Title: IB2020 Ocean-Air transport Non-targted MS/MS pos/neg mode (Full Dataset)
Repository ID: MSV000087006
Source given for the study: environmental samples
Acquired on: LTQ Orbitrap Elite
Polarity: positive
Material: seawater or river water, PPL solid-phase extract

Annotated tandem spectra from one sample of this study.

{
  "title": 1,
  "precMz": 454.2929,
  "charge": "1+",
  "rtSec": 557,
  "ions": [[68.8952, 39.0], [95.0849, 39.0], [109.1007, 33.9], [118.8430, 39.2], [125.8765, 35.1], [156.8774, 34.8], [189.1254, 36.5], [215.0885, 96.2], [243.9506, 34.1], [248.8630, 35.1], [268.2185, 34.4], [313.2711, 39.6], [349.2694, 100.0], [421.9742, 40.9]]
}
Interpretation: [M+H]+ of LPE 16:0, C21H44NO7P (rule-based lipid annotation).
Annotated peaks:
m/z 95.0849 C7H11+
m/z 109.1007 C8H13+

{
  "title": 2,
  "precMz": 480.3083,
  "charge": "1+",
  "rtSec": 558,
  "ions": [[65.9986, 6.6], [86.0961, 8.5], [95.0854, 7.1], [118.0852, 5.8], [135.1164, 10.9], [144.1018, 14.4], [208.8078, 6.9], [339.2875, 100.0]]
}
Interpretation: Lipid: LPE 18:1 (C23H46NO7P, [M+H]+).
Annotated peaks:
m/z 95.0854 C7H11+
m/z 118.0852 C5H12NO2+
m/z 135.1164 C10H15+
m/z 144.1018 C7H14NO2+
m/z 339.2875 C21H39O3+

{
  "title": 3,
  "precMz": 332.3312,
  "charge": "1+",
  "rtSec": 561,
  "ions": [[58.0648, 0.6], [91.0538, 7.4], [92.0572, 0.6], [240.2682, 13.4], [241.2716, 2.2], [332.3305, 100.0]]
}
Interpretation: Benzyl-dimethyl-tetradecylammonium, CCCCCCCCCCCCCC[N+](C)(C)Cc1ccccc1 or a close isomer (C23H42N, [M]+). Class: Benzene and substituted derivatives.
Annotated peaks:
m/z 58.0648 C3H8N+
m/z 91.0538 C7H7+
m/z 240.2682 C16H34N+
m/z 332.3305 C23H42N+ precursor
Ranked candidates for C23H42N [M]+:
Benzyl-dimethyl-tetradecylammonium, CCCCCCCCCCCCCC[N+](C)(C)Cc1ccccc1 (0.96)
none of these (0.04)

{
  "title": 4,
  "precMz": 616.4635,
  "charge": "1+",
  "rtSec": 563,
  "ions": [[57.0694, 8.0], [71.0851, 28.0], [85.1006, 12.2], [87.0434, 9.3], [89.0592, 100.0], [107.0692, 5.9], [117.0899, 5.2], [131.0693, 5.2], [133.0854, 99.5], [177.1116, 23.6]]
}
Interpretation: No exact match. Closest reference: Polidocanol, CCCCCCCCCCCCOCCOCCOCCOCCOCCOCCOCCOCCOCCO ([M+NH4]+ 600.4681), shifted by +15.9949 (+O). That gives C30H62O11 ([M+NH4]+). Reads as an extra oxygen (hydroxylated or oxidized form). The formula is firmer than the structure.
Annotated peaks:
m/z 57.0694 C4H9+
m/z 71.0851 C5H11+
m/z 85.1006 C6H13+
m/z 87.0434 C4H7O2+
m/z 89.0592 C4H9O2+
m/z 107.0692 C4H11O3+
m/z 117.0899 C6H13O2+
m/z 131.0693 C6H11O3+
m/z 133.0854 C6H13O3+
m/z 177.1116 C8H17O4+

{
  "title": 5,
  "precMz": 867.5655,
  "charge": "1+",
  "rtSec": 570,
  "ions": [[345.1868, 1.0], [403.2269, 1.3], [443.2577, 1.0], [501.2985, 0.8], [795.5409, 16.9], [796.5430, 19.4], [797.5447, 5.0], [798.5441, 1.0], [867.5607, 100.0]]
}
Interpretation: Unassigned.
